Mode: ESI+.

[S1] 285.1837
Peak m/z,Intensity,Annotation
63.0002,8,
81.0701,7,C6H9+
85.0650,9,C5H9O+
93.0699,8,C7H9+
95.0858,7,C7H11+
98.9845,8,
109.1013,8,C8H13+
131.0855,21,C10H11+
133.1008,29,C10H13+
167.1058,10,C10H15O2+
183.1160,7,C14H15+
197.1324,10,C15H17+ (loss of C4H8O2)
213.1269,7,C15H17O+ (loss of C4H8O)
225.1263,15,C16H17O+ (loss of C3H8O)
227.1434,9,C16H19O+ (loss of C3H6O)
239.1792,16,C18H23+ (loss of CH2O2)
267.1751,7,C19H23O+ (loss of H2O)
285.1836,100,C19H25O2+ precursor
Result: Composition C19H25O2+; not identified further. Estimated probability 1.00. tR 536 s.

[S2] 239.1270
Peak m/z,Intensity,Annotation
59.0497,36,C3H7O+
81.0699,4,
89.0595,3,
91.0542,4,
93.0699,4,
95.0488,3,
95.0857,4,
103.0753,9,C5H11O2+
105.0335,100,C7H5O+
109.1010,4,C8H13+
119.0852,4,C9H11+
121.1001,3,
123.0797,4,C8H11O+
149.0234,3,
149.0597,10,C9H9O2+ (loss of C4H10O2)
163.0747,82,C10H11O2+ (loss of C3H8O2)
175.1475,4,
194.1902,4,
Result: C13H19O4+; most likely C13H18O4 as [M+H]+. No structure assigned. Estimated probability 0.98. tR 528 s.
Possible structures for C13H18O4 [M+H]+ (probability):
- 2-[2-(2-methoxyethoxy)ethoxy]-1-phenylethanone, COCCOCCOCC(=O)c1ccccc1 (14%)
- 1-(2-hydroxypropoxy)propan-2-yl benzoate, CC(O)COCC(C)OC(=O)c1ccccc1 (9%)
- something else (77%)

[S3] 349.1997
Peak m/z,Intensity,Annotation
77.0234,36,C2H5O3+
85.0288,26,C4H5O2+
95.0859,24,C7H11+
159.1169,24,C12H15+
187.1116,21,C13H15O+
209.1321,35,
211.1468,30,C16H19+
225.1633,29,C17H21+
251.1791,63,C19H23+ (loss of CH6O5)
253.1591,30,C18H21O+ (loss of C2H8O4)
267.1744,25,C19H23O+ (loss of CH6O4)
269.1896,100,C19H25O+ (loss of CH4O4)
285.1838,46,C19H25O2+ (loss of CH2O2 + H2O)
287.2002,21,C19H27O2+ (loss of CH2O3)
303.1958,26,C19H27O3+ (loss of CH2O2)
306.2288,31,
331.1886,54,C20H27O4+ (loss of H2O)
349.1970,31,C20H29O5+ precursor
Result: Composition C20H29O5+; not identified further. Estimated probability 1.00. tR 536 s.

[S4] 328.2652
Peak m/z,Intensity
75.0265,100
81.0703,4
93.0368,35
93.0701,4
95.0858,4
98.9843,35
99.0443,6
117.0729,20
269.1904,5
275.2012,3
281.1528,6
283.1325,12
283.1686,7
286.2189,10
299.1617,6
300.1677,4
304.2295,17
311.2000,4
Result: No confident match or formula. tR 532 s.

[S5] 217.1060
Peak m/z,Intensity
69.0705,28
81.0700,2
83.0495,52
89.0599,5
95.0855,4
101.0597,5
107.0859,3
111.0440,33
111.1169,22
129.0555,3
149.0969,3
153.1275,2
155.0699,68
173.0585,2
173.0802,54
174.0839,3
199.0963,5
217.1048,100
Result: Not annotated. tR 537 s.

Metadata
Listed for the study as a whole: Bacteria, Fungi
Acquired on: Q Exactive Plus
Setting: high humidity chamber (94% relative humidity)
Material: building material coupon swab
Study: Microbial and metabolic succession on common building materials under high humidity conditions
Tags: metabolomics, built environment
